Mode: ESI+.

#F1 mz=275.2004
strong (>30%): 275.2006 [C18H27O2+ (precursor)] 105.0700 [C8H9+ loss of C10H18O2] 133.1014 [C10H13+ loss of C8H14O2] 119.0858 [C9H11+ loss of C9H16O2]
medium (5-30%): 91.0543 [C7H7+ loss of C11H20O2] 81.0701 [C6H9+ loss of C12H18O2] 93.0700 [C7H9+ loss of C11H18O2] 147.1171 [C11H15+ loss of C7H12O2] 79.0545 [C6H7+ loss of C12H20O2] 107.0857 [C8H11+ loss of C10H16O2] 131.0857 [C10H11+ loss of C8H16O2] 145.1014 [C11H13+ loss of C7H14O2] 257.1903 [C18H25O+ loss of H2O] 95.0857 [C7H11+ loss of C11H16O2] 149.0964 [C10H13O+ loss of C8H14O] 159.1171 [C12H15+ loss of C6H12O2] 121.1012 [C9H13+ loss of C9H14O2] 135.0806 [C9H11O+ loss of C9H16O] 117.0700 [C9H9+ loss of C9H18O2] 173.1329 [C13H17+ loss of C5H10O2] 161.1330 [C12H17+ loss of C6H10O2] 163.1120 [C11H15O+ loss of C7H12O] 239.1799 [C18H23+ loss of 2 H2O] 109.0649 [C7H9O+ loss of C11H18O] 83.0858 [C6H11+ loss of C12H16O2] 109.1013 [C8H13+ loss of C10H14O2] 137.0962 [C9H13O+ loss of C9H14O]
weak (<5%): 191.1430 [C13H19O+ loss of C5H8O] 247.2057 [C17H27O+ loss of CO] 107.0493 [C7H7O+ loss of C11H20O] 97.0650 [C6H9O+ loss of C12H18O] 157.1014 [C12H13+ loss of C6H14O2] 135.1170 [C10H15+ loss of C8H12O2] 229.1953 [C17H25+ loss of CH2O2] 123.0806 [C8H11O+ loss of C10H16O] 95.0493 [C6H7O+ loss of C12H20O]
-> Ion formula C18H27O2+; adduct and structure open. Likely class: Fatty Acyls. (p = 1.00). It comes off at 12.7 min.

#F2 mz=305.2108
strong (>30%): 81.0702 [C6H9+] 149.0963 [C10H13O+ loss of C9H16O2] 305.2110 [C19H29O3+ (precursor)] 133.0650 [C9H9O+ loss of C10H20O2] 93.0701 [C7H9+] 177.0913 [C11H13O2+ loss of C8H16O] 79.0545 [C6H7+] 107.0857 [C8H11+ loss of C11H18O3] 131.0857 [C10H11+ loss of C9H18O3] 121.1014 [C9H13+ loss of C10H16O3] 273.1853 [C18H25O2+ loss of CH4O] 107.0493 [C7H7O+ loss of C12H22O2] 117.0701 [C9H9+ loss of C10H20O3] 135.0806 [C9H11O+ loss of C10H18O2] 91.0544 [C7H7+] 159.0807 [C11H11O+ loss of C8H18O2] 105.0700 [C8H9+] 95.0857 [C7H11+] 133.1014 [C10H13+ loss of C9H16O3] 119.0857 [C9H11+ loss of C10H18O3] 95.0493 [C6H7O+]
medium (5-30%): 121.0650 [C8H9O+ loss of C11H20O2] 81.0338 [C5H5O+] 145.1014 [C11H13+ loss of C8H16O3] 83.0494 [C5H7O+] 135.1172 [C10H15+ loss of C9H14O3] 109.1013 [C8H13+ loss of C11H16O3] 147.0807 [C10H11O+ loss of C9H18O2] 131.0494 [C9H7O+ loss of C10H22O2] 175.1120 [C12H15O+ loss of C7H14O2] 163.1118 [C11H15O+ loss of C8H14O2] 129.0701 [C10H9+ loss of C9H20O3] 161.0964 [C11H13O+ loss of C8H16O2] 159.1172 [C12H15+ loss of C7H14O3] 255.1754 [C18H23O+ loss of CH6O2] 157.1013 [C12H13+ loss of C7H16O3]
-> Ion formula C19H29O3+; adduct and structure open. (p = 1.00). It comes off at 12.7 min.

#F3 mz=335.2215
strong (>30%): 289.1799 [C18H25O3+ loss of C2H6O] 105.0701 [C8H9+] 81.0701 [C6H9+] 91.0544 [C7H7+] 79.0545 [C6H7+] 93.0701 [C7H9+] 95.0493 [C6H7O+] 133.1014 [C10H13+] 119.0857 [C9H11+] 95.0857 [C7H11+] 107.0857 [C8H11+] 335.2213 [C20H31O4+ (precursor)] 109.1014 [C8H13+] 109.0650 [C7H9O+] 131.0858 [C10H11+] 121.1013 [C9H13+]
medium (5-30%): 145.1014 [C11H13+ loss of C9H18O4] 147.1171 [C11H15+ loss of C9H16O4] 149.0964 [C10H13O+ loss of C10H18O3] 137.0962 [C9H13O+ loss of C11H18O3] 83.0494 [C5H7O+] 275.2007 [C18H27O2+ loss of C2H4O2] 271.1694 [C18H23O2+ loss of C2H8O2] 135.0806 [C9H11O+] 159.1171 [C12H15+ loss of C8H16O4] 117.0701 [C9H9+] 107.0493 [C7H7O+] 99.0807 [C6H11O+] 83.0857 [C6H11+] 233.1535 [C15H21O2+ loss of C5H10O2] 173.1326 [C13H17+ loss of C7H14O4] 161.1328 [C12H17+ loss of C8H14O4] 135.1169 [C10H15+] 121.0650 [C8H9O+] 123.0807 [C8H11O+] 97.0650 [C6H9O+]
-> Ion formula C20H31O4+; adduct and structure open. (p = 0.99). It comes off at 12.7 min.

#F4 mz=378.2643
strong (>30%): 378.2647 [C22H36NO4+ (precursor)] 319.2269 [C20H31O3+ loss of C2H5NO]
medium (5-30%): 97.1013 [C7H13+] 125.0963 [C8H13O+] 81.0701 [C6H9+] 138.1279 [C9H16N+] 251.1643 [C15H23O3+ loss of C7H13NO] 79.0546 [C6H7+] 336.2535 [C20H34NO3+ loss of C2H2O] 107.0856 [C8H11+] 93.0700 [C7H9+] 273.1851 [C18H25O2+ loss of C4H11NO2] 290.2116 [C18H28NO2+ loss of C4H8O2] 332.2223 [C20H30NO3+ loss of C2H6O] 119.0857 [C9H11+] 208.1336 [C12H18NO2+ loss of C10H18O2] 318.2430 [C20H32NO2+ loss of C2H4O2] 83.0858 [C6H11+] 121.1013 [C9H13+] 145.1014 [C11H13+] 135.0805 [C9H11O+] 107.0492 [C7H7O+] 180.1386 [C11H18NO+ loss of C11H18O3] 105.0700 [C8H9+] 152.1074 [C9H14NO+] 91.0544 [C7H7+] 254.1751 [C14H24NO3+ loss of C8H12O] 147.0805 [C10H11O+] 291.1954 [C18H27O3+ loss of C4H9NO] 272.2010 [C18H26NO+ loss of C4H10O3] 95.0857 [C7H11+] 205.1226 [C13H17O2+ loss of C9H19NO2] 117.0702 [C9H9+] 122.0965 [C8H12N+] 163.1122 [C11H15O+] 131.0856 [C10H11+]
-> Ion formula C22H36NO4+; adduct and structure open. (p = 0.98). It comes off at 12.7 min.

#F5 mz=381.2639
strong (>30%): 81.0701 [C6H9+] 335.2224 [C20H31O4+ loss of C2H6O] 381.2650 [C22H37O5+ (precursor)] 181.1227 [C11H17O2+] 97.0649 [C6H9O+] 155.0706 [C8H11O3+] 133.1013 [C10H13+] 109.1014 [C8H13+] 127.0756 [C7H11O2+] 289.1801 109.0650 [C7H9O+] 91.0544 [C7H7+] 93.0701 [C7H9+] 79.0545 [C6H7+] 153.0912 [C9H13O2+] 173.1179 [C9H17O3+] 95.0493 [C6H7O+]
medium (5-30%): 149.0963 [C10H13O+] 111.0443 [C6H7O2+] 105.0701 [C8H9+] 107.0857 [C8H11+] 183.1022 [C10H15O3+ loss of C12H22O2] 363.1923 85.0650 [C5H9O+] 99.0805 [C6H11O+] 95.0858 [C7H11+] 271.1696 179.1069 [C11H15O2+] 119.0857 [C9H11+] 111.0805 [C7H11O+] 151.1120 [C10H15O+] 261.1852 [C17H25O2+ loss of C5H12O3] 135.0807 [C9H11O+] 121.1014 [C9H13+] 205.1225 [C13H17O2+ loss of C9H20O3] 135.1170 [C10H15+]
-> Best ion formula, uncertain: C22H37O5+. (p = 0.81). It comes off at 12.7 min.

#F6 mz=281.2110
strong (>30%): 81.0701 [C6H9+] 109.0650 [C7H9O+ loss of C10H20O2] 235.1696 [C15H23O2+ loss of C2H6O] 107.0857 [C8H11+ loss of C9H18O3] 79.0545 [C6H7+]
medium (5-30%): 93.0701 [C7H9+ loss of C10H20O3] 119.0857 [C9H11+ loss of C8H18O3] 95.0857 [C7H11+ loss of C10H18O3] 133.1013 [C10H13+ loss of C7H16O3] 179.1433 [C12H19O+ loss of C5H10O2] 121.1013 [C9H13+ loss of C8H16O3] 91.0544 [C7H7+ loss of C10H22O3] 105.0700 [C8H9+ loss of C9H20O3] 109.1014 [C8H13+ loss of C9H16O3] 123.0805 [C8H11O+ loss of C9H18O2] 189.1641 [C14H21+ loss of C3H8O3] 125.0962 [C8H13O+ loss of C9H16O2] 199.1480 [C15H19+ loss of C2H10O3] 83.0493 [C5H7O+ loss of C12H22O2] 83.0858 [C6H11+ loss of C11H18O3] 111.0806 [C7H11O+ loss of C10H18O2] 217.1607 147.1171 [C11H15+ loss of C6H14O3] 157.1014 125.0598 [C7H9O2+ loss of C10H20O] 175.1487 [C13H19+ loss of C4H10O3] 135.0806 [C9H11O+ loss of C8H18O2] 137.0960 [C9H13O+ loss of C8H16O2] 131.0855 [C10H11+ loss of C7H18O3] 207.1745 [C14H23O+ loss of C3H6O2] 97.0650 [C6H9O+ loss of C11H20O2] 95.0493 [C6H7O+ loss of C11H22O2] 135.1170 [C10H15+ loss of C7H14O3] 97.1013 [C7H13+ loss of C10H16O3] 161.1326 [C12H17+ loss of C5H12O3] 145.1011 [C11H13+ loss of C6H16O3]
-> C17H29O3+; most likely C17H28O3 as [M+H]+. No structure assigned. (p = 0.90). It comes off at 12.7 min.

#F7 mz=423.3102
strong (>30%): 423.3104 [C25H43O5+ (precursor)] 179.1433 [C12H19O+] 331.2631 [C22H35O2+ loss of C3H8O3]
medium (5-30%): 81.0701 [C6H9+] 123.0806 [C8H11O+] 95.0857 [C7H11+] 93.0700 [C7H9+] 107.0857 [C8H11+] 119.0857 [C9H11+] 79.0545 [C6H7+] 105.0701 [C8H9+] 109.1013 [C8H13+] 133.1014 [C10H13+] 91.0544 [C7H7+] 121.1014 [C9H13+] 131.0857 [C10H11+] 135.1171 [C10H15+] 159.1171 [C12H15+] 147.1170 [C11H15+] 109.0649 [C7H9O+] 145.1014 [C11H13+] 135.0807 [C9H11O+] 161.1329 [C12H17+] 97.0286 [C5H5O2+] 173.1327 [C13H17+] 149.1329 [C11H17+] 81.0338 [C5H5O+] 405.2614 83.0857 [C6H11+] 261.2210 [C18H29O+ loss of C7H14O4] 143.0856 [C11H11+]
weak (<5%): 157.1015 [C12H13+] 387.2536 117.0700 [C9H9+] 171.1174 [C13H15+] 95.0494 [C6H7O+]
-> C25H43O5+; most likely C25H42O5 as [M+H]+. No structure assigned. (p = 0.81). It comes off at 12.8 min.
Possible structures for C25H42O5 [M+H]+ (probability): CCCCCc1oc(C=CCCCCCCCCC(=O)OCC(O)CO)c(C)c1C (in silico) (16%); not listed (84%)

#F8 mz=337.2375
strong (>30%): 291.1953 [C18H27O3+ loss of C2H6O]
medium (5-30%): 319.2270 [C20H31O3+ loss of H2O] 97.1013 [C7H13+] 125.0962 [C8H13O+] 81.0701 [C6H9+] 93.0700 [C7H9+] 273.1850 [C18H25O2+ loss of C2H8O2] 107.0856 [C8H11+] 79.0545 [C6H7+] 223.1334 [C13H19O3+ loss of C7H14O] 91.0543 [C7H7+] 83.0857 [C6H11+] 105.0700 [C8H9+] 95.0856 [C7H11+] 123.0805 [C8H11O+] 119.0857 [C9H11+] 133.1013 [C10H13+] 135.0806 [C9H11O+] 131.0858 [C10H11+] 95.0493 [C6H7O+] 337.2376 [C20H33O4+ (precursor)] 145.1012 [C11H13+ loss of C9H20O4] 109.1013 [C8H13+] 117.0701 [C9H9+] 217.1427
weak (<5%): 109.0650 [C7H9O+] 121.1013 [C9H13+] 147.0804 [C10H11O+ loss of C10H22O3] 107.0493 [C7H7O+] 165.0912 [C10H13O2+ loss of C10H20O2] 149.0960 151.1119 153.0913 161.0962 175.1120 97.0651
-> Ion formula C20H33O4+; adduct and structure open. (p = 0.99). It comes off at 12.8 min.

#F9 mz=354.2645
strong (>30%): 133.1014 [C10H13+] 151.1120 [C10H15O+] 291.1953 [C18H27O3+ loss of C2H9NO] 81.0701 [C6H9+] 109.1013 [C8H13+] 107.0857 [C8H11+] 93.0699 [C7H9+] 79.0545 [C6H7+] 105.0700 [C8H9+] 91.0542 [C7H7+]
medium (5-30%): 83.0495 [C5H7O+] 95.0857 [C7H11+] 273.1855 [C18H25O2+ loss of C2H11NO2] 119.0858 [C9H11+] 319.2275 [C20H31O3+ loss of H2O + NH3] 131.0859 [C10H11+] 169.0613 197.1540 [C12H21O2+ loss of C8H15NO2] 123.1169 [C9H15+] 337.1780 97.0647 [C6H9O+] 121.1011 [C9H13+] 179.1075 [C11H15O2+ loss of C9H21NO2] 149.0961 [C10H13O+] 95.0495 [C6H7O+] 177.0910 [C11H13O2+ loss of C9H23NO2] 133.0651 [C9H9O+] 308.1927 97.1013 [C7H13+] 141.0661 135.0806 [C9H11O+] 145.1012 [C11H13+] 109.0650 [C7H9O+] 117.0702 [C9H9+] 125.0965 [C8H13O+] 161.0967 [C11H13O+ loss of C9H23NO3]
-> C20H36NO4+; most likely C20H32O4 as [M+NH4]+. No structure assigned. (p = 0.92). It comes off at 12.8 min.

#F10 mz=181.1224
strong (>30%): 163.1120 [C11H15O+ loss of H2O] 125.0599 [C7H9O2+ loss of C4H8] 181.1224 [C11H17O2+ (precursor)] 83.0494 [C5H7O+ loss of C6H10O]
medium (5-30%): 93.0700 [C7H9+ loss of C4H8O2] 97.0649 [C6H9O+ loss of C5H8O] 121.1013 [C9H13+ loss of C2H4O2] 107.0857 [C8H11+ loss of C3H6O2] 135.1170 [C10H15+ loss of CH2O2] 79.0545 [C6H7+ loss of C5H10O2] 145.1015 [C11H13+ loss of 2 H2O] 95.0493 [C6H7O+ loss of C5H10O] 81.0701 [C6H9+ loss of C5H8O2] 81.0338 [C5H5O+ loss of C6H12O] 91.0544 [C7H7+ loss of C4H10O2] 116.9721 119.0858 [C9H11+ loss of C2H6O2]
weak (<5%): 123.0804 [C8H11O+ loss of C3H6O] 95.0856 [C7H11+ loss of C4H6O2] 105.0700 [C8H9+ loss of C3H8O2] 166.0780 121.0651 117.0702 135.0807
-> C11H17O2+; most likely C11H16O2 as [M+H]+. No structure assigned. (p = 0.93). It comes off at 12.8 min.
Possible structures for C11H16O2 [M+H]+ (probability): 3-methyl-1-(7-oxabicyclo[2.2.1]heptan-2-yl)but-2-en-1-one, CC(C)=CC(=O)C1CC2CCC1O2 (10%); 2,2-dimethyl-5,6,7,8-tetrahydro-3H-chromen-4-one, CC1(C)CC(=O)C2=C(CCCC2)O1 (6%); CC(C)=CC(=O)CC1CCCC1=O (in silico) (3%); not listed (81%)

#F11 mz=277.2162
strong (>30%): 277.2163 [C18H29O2+ (precursor)] 93.0700 [C7H9+ loss of C11H20O2] 79.0545 [C6H7+ loss of C12H22O2] 107.0857 [C8H11+ loss of C10H18O2] 81.0701 [C6H9+ loss of C12H20O2] 135.1170 [C10H15+ loss of C8H14O2]
medium (5-30%): 121.1013 [C9H13+ loss of C9H16O2] 95.0856 [C7H11+ loss of C11H18O2] 91.0543 [C7H7+ loss of C11H22O2] 149.1328 [C11H17+ loss of C7H12O2] 105.0700 [C8H9+ loss of C10H20O2] 71.0859 [C5H11+] 133.1013 [C10H13+ loss of C8H16O2] 119.0857 [C9H11+ loss of C9H18O2] 259.2057 [C18H27O+ loss of H2O] 99.0806 [C6H11O+ loss of C12H18O] 147.1170 [C11H15+ loss of C7H14O2] 95.0493 [C6H7O+ loss of C12H22O] 161.1328 [C12H17+ loss of C6H12O2] 109.1013 [C8H13+ loss of C10H16O2] 163.1120 [C11H15O+ loss of C7H14O] 145.1013 [C11H13+ loss of C7H16O2] 83.0858 [C6H11+ loss of C12H18O2] 171.1168 151.1120 [C10H15O+ loss of C8H14O] 131.0857 [C10H11+ loss of C8H18O2] 163.1485 [C12H19+ loss of C6H10O2] 241.1958 [C18H25+ loss of 2 H2O] 175.1483 [C13H19+ loss of C5H10O2] 109.0648 [C7H9O+ loss of C11H20O] 117.0699 [C9H9+ loss of C9H20O2] 179.1434 [C12H19O+ loss of C6H10O] 165.1280 [C11H17O+ loss of C7H12O] 111.0804 [C7H11O+ loss of C11H18O] 123.0806 [C8H11O+ loss of C10H18O] 97.0649 [C6H9O+ loss of C12H20O]
-> Ion formula C18H29O2+; adduct and structure open. (p = 1.00). It comes off at 12.8 min.

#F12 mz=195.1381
strong (>30%): 81.0701 [C6H9+ loss of C6H10O2] 93.0700 [C7H9+ loss of C5H10O2] 79.0545 [C6H7+ loss of C6H12O2] 107.0857 [C8H11+ loss of C4H8O2] 95.0857 [C7H11+ loss of C5H8O2] 135.1170 [C10H15+ loss of C2H4O2] 91.0544 [C7H7+ loss of C5H12O2]
medium (5-30%): 149.1327 [C11H17+ loss of CH2O2] 159.1171 [C12H15+ loss of 2 H2O] 195.1379 [C12H19O2+ (precursor)] 81.0338 [C5H5O+ loss of C7H14O] 133.1013 [C10H13+ loss of C2H6O2] 131.0857 [C10H11+ loss of C2H8O2] 83.0494 [C5H7O+ loss of C7H12O] 97.0650 [C6H9O+ loss of C6H10O] 117.0700 [C9H9+ loss of C3H10O2] 121.1014 [C9H13+ loss of C3H6O2] 83.0857 [C6H11+ loss of C6H8O2] 177.1277 [C12H17O+ loss of H2O] 105.0701 [C8H9+ loss of C4H10O2] 121.0650 [C8H9O+ loss of C4H10O] 95.0493 [C6H7O+ loss of C6H12O] 111.0806 [C7H11O+ loss of C5H8O] 71.0495 [C4H7O+ loss of C8H12O] 135.0807 [C9H11O+ loss of C3H8O] 109.1013 [C8H13+ loss of C4H6O2]
weak (<5%): 85.0650 [C5H9O+ loss of C7H10O] 109.0650 [C7H9O+ loss of C5H10O] 151.1119 [C10H15O+ loss of C2H4O] 119.0856 99.0807 107.0493
-> Ion formula C12H19O2+; adduct and structure open. May be an in-source fragment. (p = 1.00). It comes off at 12.8 min.

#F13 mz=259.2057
strong (>30%): 259.2059 [C18H27O+ (precursor)] 105.0700 [C8H9+ loss of C10H18O] 145.1014 [C11H13+ loss of C7H14O] 159.1172 [C12H15+ loss of C6H12O] 241.1954 [C18H25+ loss of H2O] 131.0857 [C10H11+ loss of C8H16O] 173.1328 [C13H17+ loss of C5H10O] 117.0700 [C9H9+ loss of C9H18O] 161.1328 [C12H17+ loss of C6H10O] 147.1171 [C11H15+ loss of C7H12O] 171.1171 [C13H15+ loss of C5H12O] 143.0858 [C11H11+ loss of C7H16O] 119.0857 [C9H11+ loss of C9H16O]
medium (5-30%): 133.1014 [C10H13+ loss of C8H14O] 91.0544 [C7H7+ loss of C11H20O] 175.1485 [C13H19+ loss of C5H8O] 185.1329 [C14H17+ loss of C4H10O] 157.1014 [C12H13+ loss of C6H14O] 129.0701 [C10H9+ loss of C8H18O] 81.0701 [C6H9+ loss of C12H18O] 199.1483 [C15H19+ loss of C3H8O] 95.0857 [C7H11+ loss of C11H16O] 79.0545 [C6H7+ loss of C12H20O] 93.0699 [C7H9+ loss of C11H18O] 97.0650 [C6H9O+ loss of C12H18] 107.0857 [C8H11+ loss of C10H16O] 121.1013 [C9H13+ loss of C9H14O] 71.0860 [C5H11+ loss of C13H16O] 99.0806 [C6H11O+ loss of C12H16] 83.0858 [C6H11+ loss of C12H16O]
weak (<5%): 213.1639 [C16H21+ loss of C2H6O] 189.1275 [C13H17O+ loss of C5H10] 231.2108 [C17H27+ loss of CO] 161.0962 [C11H13O+ loss of C7H14] 109.1015 [C8H13+ loss of C10H14O] 147.0807 [C10H11O+ loss of C8H16]
-> Ion formula C18H27O+; adduct and structure open. Likely class: Fatty Acyls. (p = 1.00). It comes off at 12.8 min.

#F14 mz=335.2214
strong (>30%): 289.1796 [C18H25O3+ loss of C2H6O] 95.0492 [C6H7O+] 275.2006 [C18H27O2+ loss of C2H4O2] 81.0701 [C6H9+] 105.0700 [C8H9+] 119.0857 [C9H11+] 133.1013 [C10H13+] 135.0806 [C9H11O+] 163.0757 [C10H11O2+ loss of C10H20O2] 335.2229 [C20H31O4+ (precursor)] 107.0857 [C8H11+] 93.0700 [C7H9+] 91.0543 [C7H7+] 79.0545 [C6H7+] 145.1013 [C11H13+ loss of C9H18O4] 131.0858 [C10H11+] 95.0857 [C7H11+]
medium (5-30%): 271.1692 [C18H23O2+ loss of C2H8O2] 109.1013 [C8H13+] 109.0649 [C7H9O+] 147.1170 [C11H15+ loss of C9H16O4] 121.1014 [C9H13+] 173.1328 [C13H17+ loss of C7H14O4] 137.0600 [C8H9O2+ loss of C12H22O2] 159.1168 [C12H15+ loss of C8H16O4] 157.1015 [C12H13+ loss of C8H18O4] 117.0700 [C9H9+] 125.0962 [C8H13O+] 143.0857 [C11H11+ loss of C9H20O4] 123.0806 [C8H11O+] 197.1330 261.1855 [C17H25O2+ loss of C3H6O2] 149.0964 [C10H13O+ loss of C10H18O3] 171.1169 [C13H15+ loss of C7H16O4] 107.0491 [C7H7O+] 137.0965 [C9H13O+ loss of C11H18O3]
-> Ion formula C20H31O4+; adduct and structure open. (p = 0.99). It comes off at 12.8 min.

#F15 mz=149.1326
strong (>30%): 149.1327 [C11H17+ (precursor)] 93.0700 [C7H9+ loss of C4H8] 81.0701 [C6H9+ loss of C5H8] 107.0856 [C8H11+ loss of C3H6] 79.0545 [C6H7+ loss of C5H10]
medium (5-30%): 121.1013 [C9H13+ loss of C2H4] 91.0543 [C7H7+ loss of C4H10] 95.0856 [C7H11+ loss of C4H6] 121.0287 107.0493
weak (<5%): 95.0493 105.0700 [C8H9+ loss of C3H8] 83.0857 [C6H11+ loss of C5H6] 131.0857
-> Ion formula C11H17+; adduct and structure open. (p = 1.00). It comes off at 12.9 min.

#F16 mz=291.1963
strong (>30%): 93.0700 [C7H9+ loss of C11H18O3] 107.0856 [C8H11+ loss of C10H16O3] 135.1169 [C10H15+ loss of C8H12O3] 79.0545 [C6H7+] 121.1013 [C9H13+ loss of C9H14O3] 81.0701 [C6H9+] 149.1327 [C11H17+ loss of C7H10O3] 291.1951 [C18H27O3+ (precursor)] 95.0856 [C7H11+ loss of C11H16O3]
medium (5-30%): 91.0544 [C7H7+] 105.0700 [C8H9+ loss of C10H18O3] 119.0856 [C9H11+ loss of C9H16O3] 133.1013 [C10H13+ loss of C8H14O3] 109.1013 [C8H13+ loss of C10H14O3] 147.1169 [C11H15+ loss of C7H12O3] 163.1483 [C12H19+ loss of C6H8O3] 83.0857 [C6H11+] 161.1328 [C12H17+ loss of C6H10O3] 259.2054 131.0856 [C10H11+ loss of C8H16O3] 95.0492 [C6H7O+ loss of C12H20O2] 145.1013 [C11H13+ loss of C7H14O3] 241.1951 159.1172 [C12H15+ loss of C6H12O3] 175.1485 [C13H19+ loss of C5H8O3] 185.1329 [C14H17+ loss of C4H10O3] 97.1012 [C7H13+ loss of C11H14O3] 171.1170 [C13H15+ loss of C5H12O3]
weak (<5%): 163.1123 [C11H15O+ loss of C7H12O2] 117.0701 [C9H9+ loss of C9H18O3] 123.1169 [C9H15+ loss of C9H12O3] 149.0965 [C10H13O+ loss of C8H14O2] 143.0857 199.1483 217.1953 109.0647
-> Ion formula C18H27O3+; adduct and structure open. (p = 0.99). It comes off at 12.9 min.

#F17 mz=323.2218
strong (>30%): 277.2161 [C18H29O2+ loss of CH2O2] 81.0701 [C6H9+] 93.0700 [C7H9+] 133.1013 [C10H13+ loss of C9H18O4] 95.0856 [C7H11+] 79.0545 [C6H7+] 107.0856 [C8H11+]
medium (5-30%): 151.1120 [C10H15O+ loss of C9H16O3] 105.0700 [C8H9+] 91.0543 [C7H7+] 119.0856 [C9H11+] 109.1013 [C8H13+] 121.1013 [C9H13+] 147.1170 [C11H15+ loss of C8H16O4] 135.1169 [C10H15+ loss of C9H16O4] 291.1951 71.0859 [C5H11+] 95.0492 [C6H7O+] 99.0806 [C6H11O+] 83.0858 [C6H11+] 161.1327 [C12H17+ loss of C7H14O4] 259.2057 145.1014 [C11H13+ loss of C8H18O4] 97.0649 [C6H9O+] 111.0806 [C7H11O+] 131.0857 [C10H11+ loss of C9H20O4] 149.1328 [C11H17+ loss of C8H14O4] 83.0494 [C5H7O+] 273.1844 109.0649 [C7H9O+] 97.1012 [C7H13+] 163.1119 [C11H15O+ loss of C8H16O3] 157.1013 179.1433 [C12H19O+ loss of C7H12O3] 165.1275 [C11H17O+ loss of C8H14O3] 123.1170 [C9H15+]
-> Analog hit: FA 18:3;O | [M+H]+ | delta +27.9949 | +CO. (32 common, 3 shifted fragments) Formula C19H30O4, [M+H]+. The link is tentative. It comes off at 12.9 min.

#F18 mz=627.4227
strong (>30%): 627.4244 [C36H60NaO7+ (precursor)] 333.2037 [C18H30NaO4+]
medium (5-30%): 609.4120 [C36H58NaO6+ loss of H2O] 317.2088 [C18H30NaO3+] 81.0701 [C6H9+] 93.0700 [C7H9+] 95.0856 [C7H11+]
weak (<5%): 79.0545 [C6H7+] 119.0856 [C9H11+] 105.0700 [C8H9+] 275.2007 [C18H27O2+] 107.0857 [C8H11+] 91.0543 [C7H7+] 109.1012 [C8H13+] 299.1976 [C18H28NaO2+] 315.1927 [C18H28NaO3+] 121.1012 [C9H13+] 145.1015 [C11H13+] 133.1015 [C10H13+] 335.2581 [C21H35O3+] 147.1170 [C11H15+] 131.0859 [C10H11+] 159.1172 [C12H15+] 135.1166 [C10H15+] 157.1012 95.0489 109.0644
-> C36H60NaO7+; most likely C36H60O7 as [M+Na]+. No structure assigned. (p = 0.98). It comes off at 12.9 min.

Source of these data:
Organism listed for the study: Solanum lycopersicum
MS platform: Q Exactive
Study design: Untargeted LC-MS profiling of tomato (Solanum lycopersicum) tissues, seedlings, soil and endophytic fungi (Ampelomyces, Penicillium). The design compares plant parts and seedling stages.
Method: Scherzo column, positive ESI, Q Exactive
Extract: methanol-water (1:1)
Material: soil
Project: Tomato Endophyte Positive Mode
